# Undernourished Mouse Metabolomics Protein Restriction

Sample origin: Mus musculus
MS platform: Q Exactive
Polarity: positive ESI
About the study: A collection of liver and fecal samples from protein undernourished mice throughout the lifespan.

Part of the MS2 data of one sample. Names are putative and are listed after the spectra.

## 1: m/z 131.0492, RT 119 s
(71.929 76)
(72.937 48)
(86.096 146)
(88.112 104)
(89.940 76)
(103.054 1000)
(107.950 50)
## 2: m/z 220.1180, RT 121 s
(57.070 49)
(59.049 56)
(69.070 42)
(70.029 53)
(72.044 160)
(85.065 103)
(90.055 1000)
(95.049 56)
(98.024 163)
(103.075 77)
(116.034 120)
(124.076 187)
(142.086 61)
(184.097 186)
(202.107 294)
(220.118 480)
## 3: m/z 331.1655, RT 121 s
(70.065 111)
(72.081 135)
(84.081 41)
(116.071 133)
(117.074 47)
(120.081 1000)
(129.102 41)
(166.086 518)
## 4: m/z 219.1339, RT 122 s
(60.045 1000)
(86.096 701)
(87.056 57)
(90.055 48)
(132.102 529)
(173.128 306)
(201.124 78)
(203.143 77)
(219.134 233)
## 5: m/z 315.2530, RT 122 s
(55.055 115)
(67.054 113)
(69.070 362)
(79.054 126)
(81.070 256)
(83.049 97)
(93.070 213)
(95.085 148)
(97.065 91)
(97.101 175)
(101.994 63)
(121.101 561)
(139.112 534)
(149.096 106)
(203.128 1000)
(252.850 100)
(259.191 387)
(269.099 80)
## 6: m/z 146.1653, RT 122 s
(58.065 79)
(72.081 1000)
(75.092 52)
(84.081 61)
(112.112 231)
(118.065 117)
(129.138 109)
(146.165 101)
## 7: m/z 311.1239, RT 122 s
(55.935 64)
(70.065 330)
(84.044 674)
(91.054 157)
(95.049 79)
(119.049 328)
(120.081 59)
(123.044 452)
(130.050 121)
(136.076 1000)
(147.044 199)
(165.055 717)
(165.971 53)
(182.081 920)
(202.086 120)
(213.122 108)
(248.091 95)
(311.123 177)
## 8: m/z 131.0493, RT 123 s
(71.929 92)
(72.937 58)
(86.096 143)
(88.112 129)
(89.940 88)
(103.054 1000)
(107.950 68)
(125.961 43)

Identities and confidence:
1 (131.0492): [M+H-H2O]+, C9H8O2, O=C(O)C=Cc1ccccc1, Cinnamic acid [level 2]. Class: Phenylpropanoids and polyketides > Cinnamic acids and derivatives.
2 (220.1180): [M+H]+, C9H17NO5, CC(C)(CO)C(O)C(=O)NCCC(=O)O, pantothenic acid [level 2]. Class: Organooxygen compounds.
3 (331.1655): Ion formula C18H23N2O4+; adduct and structure open. Likely class: Carboxylic acids and derivatives.
4 (219.1339): [M+H]+, C9H18N2O4, CC(C)CC(NC(=O)C(N)CO)C(=O)O, Serylleucine [level 2] No standard was run, so an isomer is possible. Compound class: Carboxylic acids and derivatives.
5 (315.2530): Putatively Dibutyl sebacate (C18H34O4, [M+H]+): CCCCOC(=O)CCCCCCCCC(=O)OCCCC. (Lipids and lipid-like molecules > Fatty Acyls)
6 (146.1653): Neutral formula C7H19N3 ([M+H]+); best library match spermidine, SMILES NCCCCNCCCN. Compound class: Organonitrogen compounds.
7 (311.1239): Glutamyltyrosine, C14H18N2O6, [M+H]+, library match (level 2). SMILES NC(CCC(=O)NC(Cc1ccc(O)cc1)C(=O)O)C(=O)O. Compound class: Organic acids and derivatives / Carboxylic acids and derivatives.
8 (131.0493): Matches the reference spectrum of Cinnamic acid. Formula C9H8O2, ion [M+H-H2O]+, structure O=C(O)C=Cc1ccccc1. No standard was run, so an isomer is possible. Belongs to Phenylpropanoids and polyketides / Cinnamic acids and derivatives.
